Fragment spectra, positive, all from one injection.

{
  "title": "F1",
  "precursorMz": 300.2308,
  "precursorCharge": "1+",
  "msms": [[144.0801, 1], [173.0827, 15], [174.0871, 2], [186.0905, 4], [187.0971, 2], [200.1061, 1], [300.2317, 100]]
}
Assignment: C20H30NO+; most likely C20H29NO as [M+H]+. No structure assigned. Likely class: Quinolines and derivatives. (p = 0.95). Elutes at 746 s.
Ranked candidates for C20H29NO [M+H]+: 2-decyl-3-methyl-1H-quinolin-4-one, CCCCCCCCCCc1[nH]c2ccccc2c(=O)c1C (in silico) 19%; 2-Undecyl-4(1H)-quinolinone, CCCCCCCCCCCc1cc(=O)c2ccccc2[nH]1 4%; CCCCCCCCCCc1cc(OC)c2ccccc2n1 4%; 2-(6,7-dimethyloctyl)-3-methyl-1H-quinolin-4-one, Cc1c(CCCCCC(C)C(C)C)[nH]c2ccccc2c1=O 4%; 1-methyl-2-n-decylquinolin-4(1h)-one, CCCCCCCCCCc1cc(=O)c2ccccc2n1C 3%; not listed 66%
Peak formulas, by exact mass: m/z 144.0801 C10H10N+; m/z 173.0827 C11H11NO+•; m/z 186.0905 C12H12NO+; m/z 200.1061 C13H14NO+; m/z 300.2317 C20H30NO+ precursor

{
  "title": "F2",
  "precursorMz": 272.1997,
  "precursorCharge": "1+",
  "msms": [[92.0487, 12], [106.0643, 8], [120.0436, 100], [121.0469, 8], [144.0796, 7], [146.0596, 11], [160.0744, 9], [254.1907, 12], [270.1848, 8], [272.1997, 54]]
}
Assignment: The ion is C18H26NO+. (p = 0.99). Elutes at 747 s.
Peak formulas, by exact mass: m/z 92.0487 C6H6N+; m/z 106.0643 C7H8N+; m/z 120.0436 C7H6NO+; m/z 144.0796 C10H10N+; m/z 146.0596 C9H8NO+; m/z 160.0744 C10H10NO+; m/z 254.1907 C18H24N+ (loss of H2O); m/z 272.1997 C18H26NO+ precursor

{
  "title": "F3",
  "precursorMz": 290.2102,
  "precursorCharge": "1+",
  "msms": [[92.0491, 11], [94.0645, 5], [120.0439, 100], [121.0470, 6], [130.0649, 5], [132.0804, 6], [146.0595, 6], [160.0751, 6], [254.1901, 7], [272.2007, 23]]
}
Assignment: C18H28NO2+; most likely C18H27NO2 as [M+H]+. No structure assigned. (p = 0.82). Elutes at 748 s.
Peak formulas, by exact mass: m/z 92.0491 C6H6N+; m/z 94.0645 C6H8N+; m/z 120.0439 C7H6NO+; m/z 130.0649 C9H8N+; m/z 132.0804 C9H10N+; m/z 146.0595 C9H8NO+; m/z 160.0751 C10H10NO+; m/z 254.1901 C18H24N+ (loss of 2 H2O); m/z 272.2007 C18H26NO+ (loss of H2O)

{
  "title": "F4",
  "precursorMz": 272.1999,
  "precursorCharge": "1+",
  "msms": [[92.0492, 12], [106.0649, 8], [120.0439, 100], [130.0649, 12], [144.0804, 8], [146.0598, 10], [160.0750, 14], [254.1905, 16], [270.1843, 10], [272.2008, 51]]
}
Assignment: The ion is C18H26NO+. (p = 0.99). Elutes at 748 s.
Peak formulas, by exact mass: m/z 92.0492 C6H6N+; m/z 106.0649 C7H8N+; m/z 120.0439 C7H6NO+; m/z 130.0649 C9H8N+; m/z 144.0804 C10H10N+; m/z 146.0598 C9H8NO+; m/z 160.0750 C10H10NO+; m/z 254.1905 C18H24N+ (loss of H2O); m/z 272.2008 C18H26NO+ precursor

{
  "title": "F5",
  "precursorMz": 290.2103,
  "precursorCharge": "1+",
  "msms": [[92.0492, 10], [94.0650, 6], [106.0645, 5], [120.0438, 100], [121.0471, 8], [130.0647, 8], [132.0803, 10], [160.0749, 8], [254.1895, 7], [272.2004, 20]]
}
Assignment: C18H28NO2+; most likely C18H27NO2 as [M+H]+. No structure assigned. (p = 0.81). Elutes at 750 s.
Peak formulas, by exact mass: m/z 92.0492 C6H6N+; m/z 94.0650 C6H8N+; m/z 106.0645 C7H8N+; m/z 120.0438 C7H6NO+; m/z 130.0647 C9H8N+; m/z 132.0803 C9H10N+; m/z 160.0749 C10H10NO+; m/z 254.1895 C18H24N+ (loss of 2 H2O); m/z 272.2004 C18H26NO+ (loss of H2O)

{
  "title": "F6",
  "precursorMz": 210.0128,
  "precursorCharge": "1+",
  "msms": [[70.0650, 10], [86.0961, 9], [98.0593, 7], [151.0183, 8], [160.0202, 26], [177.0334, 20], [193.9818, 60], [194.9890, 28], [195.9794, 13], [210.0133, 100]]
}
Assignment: The ion is C10H9ClNS+. (p = 0.91). Elutes at 753 s.
Peak formulas, by exact mass: m/z 151.0183 C8H6ClN+•; m/z 160.0202 C9H6NS+ (loss of CH3Cl); m/z 177.0334 C10H8ClN+•; m/z 193.9818 C9H5ClNS+ (loss of CH4); m/z 194.9890 C9H6ClNS+•; m/z 210.0133 C10H9ClNS+ precursor

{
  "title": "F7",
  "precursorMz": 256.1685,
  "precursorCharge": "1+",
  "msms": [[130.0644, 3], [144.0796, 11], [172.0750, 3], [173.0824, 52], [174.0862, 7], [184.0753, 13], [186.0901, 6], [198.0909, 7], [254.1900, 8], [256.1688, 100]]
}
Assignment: The ion is C17H22NO+. Likely class: Quinolines and derivatives. (p = 1.00). Elutes at 755 s.
Peak formulas, by exact mass: m/z 130.0644 C9H8N+; m/z 144.0796 C10H10N+; m/z 172.0750 C11H10NO+ (loss of C6H12); m/z 173.0824 C11H11NO+•; m/z 184.0753 C12H10NO+ (loss of C5H12); m/z 186.0901 C12H12NO+ (loss of C5H10); m/z 198.0909 C13H12NO+ (loss of C4H10); m/z 256.1688 C17H22NO+ precursor

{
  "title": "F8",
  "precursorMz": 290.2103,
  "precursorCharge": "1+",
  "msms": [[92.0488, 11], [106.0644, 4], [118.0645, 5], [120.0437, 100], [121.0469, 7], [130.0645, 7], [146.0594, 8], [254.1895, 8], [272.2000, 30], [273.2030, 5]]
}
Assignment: C18H28NO2+; most likely C18H27NO2 as [M+H]+. No structure assigned. (p = 0.82). Elutes at 755 s.
Peak formulas, by exact mass: m/z 92.0488 C6H6N+; m/z 106.0644 C7H8N+; m/z 118.0645 C8H8N+; m/z 120.0437 C7H6NO+; m/z 130.0645 C9H8N+; m/z 146.0594 C9H8NO+; m/z 254.1895 C18H24N+ (loss of 2 H2O); m/z 272.2000 C18H26NO+ (loss of H2O)

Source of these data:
Organism or sample type: Burkholderia
Acquired on: impact
Time: 48 h
Extract: ethyl acetate
Medium: LB
Dataset: Burkholderia trimethoprim LB
